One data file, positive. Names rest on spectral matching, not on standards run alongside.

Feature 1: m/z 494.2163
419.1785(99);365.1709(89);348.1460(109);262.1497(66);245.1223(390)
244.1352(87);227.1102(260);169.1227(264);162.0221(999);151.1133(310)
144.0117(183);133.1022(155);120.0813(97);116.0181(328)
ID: Likely formula C20H35N3O9S ([M+H]+, ion C20H36N3O9S+). Confidence 0.92. RT = 174 s.
Assigned peaks: 365.1709 = C18H25N2O6+ | 262.1497 = C12H24NO3S+ | 245.1223 = C12H21O3S+ | 244.1352 = C15H18NO2+ | 227.1102 = C12H19O2S+ | 169.1227 = C10H17O2+ | 162.0221 = C5H8NO3S+ | 151.1133 = C10H15O+ | 144.0117 = C5H6NO2S+ | 133.1022 = C10H13+ | 120.0813 = C8H10N+
Ranked candidates for C20H35N3O9S [M+H]+: NC(CCC(=O)NC(CSC(CCCCCCCO)CC(=O)O)C(=O)NCC(=O)O)C(=O)O (in silico), p=0.18 | something else, p=0.82

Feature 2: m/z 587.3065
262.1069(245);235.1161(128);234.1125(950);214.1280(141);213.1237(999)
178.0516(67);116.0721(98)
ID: The ion is C30H43N4O8+. This ion alone may not settle the call. Confidence 0.93. RT = 240 s.
Assigned peaks: 234.1125 = C13H16NO3+ | 213.1237 = C10H17N2O3+ | 178.0516 = C9H8NO3+

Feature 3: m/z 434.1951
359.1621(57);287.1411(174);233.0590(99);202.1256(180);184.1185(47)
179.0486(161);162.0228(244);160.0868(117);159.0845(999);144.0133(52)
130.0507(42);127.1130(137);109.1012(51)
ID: Likely formula C18H31N3O7S ([M+H]+, ion C18H32N3O7S+). Likely class: Carboxylic acids and derivatives. Confidence 0.96. RT = 204 s.
Assigned peaks: 287.1411 = C16H19N2O3+ | 202.1256 = C10H20NOS+ | 162.0228 = C5H8NO3S+ | 159.0845 = C8H15OS+ | 144.0133 = CH6NO7+ | 130.0507 = C5H8NO3+ | 127.1130 = C8H15O+ | 109.1012 = C8H13+
Ranked candidates for C18H31N3O7S [M+H]+: CCCCCC(=O)CCSCC(NC(=O)CCC(N)C(=O)O)C(=O)NCC(=O)O (in silico), p=0.21 | something else, p=0.79

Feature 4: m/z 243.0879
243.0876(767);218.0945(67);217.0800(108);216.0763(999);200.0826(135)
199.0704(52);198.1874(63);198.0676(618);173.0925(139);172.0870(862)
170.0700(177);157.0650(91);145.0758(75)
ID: Putatively lumichrome (C12H10N4O2, [M+H]+): c1c(C)c(C)cc2nc3c(O)nc(O)nc3nc12. RT = 199 s.
Assigned peaks: 243.0876 = C12H11N4O2+ precursor | 216.0763 = C11H10N3O2+ | 200.0826 = C11H10N3O+ | 198.0676 = C11H8N3O+ | 172.0870 = C10H10N3+ | 145.0758 = C9H9N2+

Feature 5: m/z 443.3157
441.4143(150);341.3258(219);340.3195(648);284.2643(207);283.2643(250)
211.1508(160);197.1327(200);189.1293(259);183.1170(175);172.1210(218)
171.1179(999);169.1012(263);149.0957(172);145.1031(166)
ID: The ion is C28H43O4+. Confidence 0.99. RT = 405 s.
Assigned peaks: 283.2643 = C18H35O2+ | 197.1327 = C15H17+ | 189.1293 = C13H17O+ | 183.1170 = C14H15+ | 171.1179 = C13H15+ | 169.1012 = C13H13+ | 149.0957 = C10H13O+

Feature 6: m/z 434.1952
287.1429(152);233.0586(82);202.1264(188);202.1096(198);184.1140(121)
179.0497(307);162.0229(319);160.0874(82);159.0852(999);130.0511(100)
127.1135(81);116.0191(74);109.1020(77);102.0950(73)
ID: Likely formula C18H31N3O7S ([M+H]+, ion C18H32N3O7S+). Likely class: Carboxylic acids and derivatives. Confidence 0.94. RT = 205 s.
Assigned peaks: 287.1429 = C13H23N2O3S+ | 233.0586 = C8H13N2O4S+ | 202.1264 = C10H20NOS+ | 202.1096 = C12H14N2O+• | 162.0229 = C5H8NO3S+ | 159.0852 = C8H15OS+ | 130.0511 = C5H8NO3+ | 109.1020 = C8H13+
Ranked candidates for C18H31N3O7S [M+H]+: CCCCCC(=O)CCSCC(NC(=O)CCC(N)C(=O)O)C(=O)NCC(=O)O (in silico), p=0.20 | something else, p=0.80

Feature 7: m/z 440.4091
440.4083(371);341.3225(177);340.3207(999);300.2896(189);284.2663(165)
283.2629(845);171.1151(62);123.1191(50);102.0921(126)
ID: Likely formula C27H53NO3 ([M+H]+, ion C27H54NO3+). Confidence 0.93. RT = 404 s.
Assigned peaks: 440.4083 = C27H54NO3+ precursor | 340.3207 = C21H42NO2+ | 300.2896 = C18H38NO2+ | 283.2629 = C18H35O2+ | 102.0921 = C5H12NO+
Ranked candidates for C27H53NO3 [M+H]+: CCCCCCCCCCCCCCCC(=O)OCCN1C(C)(C)CC(O)CC1(C)C (in silico), p=0.20 | something else, p=0.80

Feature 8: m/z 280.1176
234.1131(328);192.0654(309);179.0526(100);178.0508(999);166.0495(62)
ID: Likely formula C14H17NO5 ([M+H]+, ion C14H18NO5+). Likely class: Carboxylic acids and derivatives. Confidence 0.98. RT = 215 s.
Assigned peaks: 234.1131 = C13H16NO3+ | 192.0654 = C10H10NO3+ | 178.0508 = C9H8NO3+ | 166.0495 = C8H8NO3+
Ranked candidates for C14H17NO5 [M+H]+: CC(C)CC(C(=O)O)N1Cc2c(O)cc(O)cc2C1=O (in silico), p=0.22 | something else, p=0.78

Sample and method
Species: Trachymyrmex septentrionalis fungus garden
Mass spectrometer: maXis
Method: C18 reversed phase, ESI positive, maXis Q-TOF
Material: fungus garden
Extract: dichloromethane:methanol 2:1
Study: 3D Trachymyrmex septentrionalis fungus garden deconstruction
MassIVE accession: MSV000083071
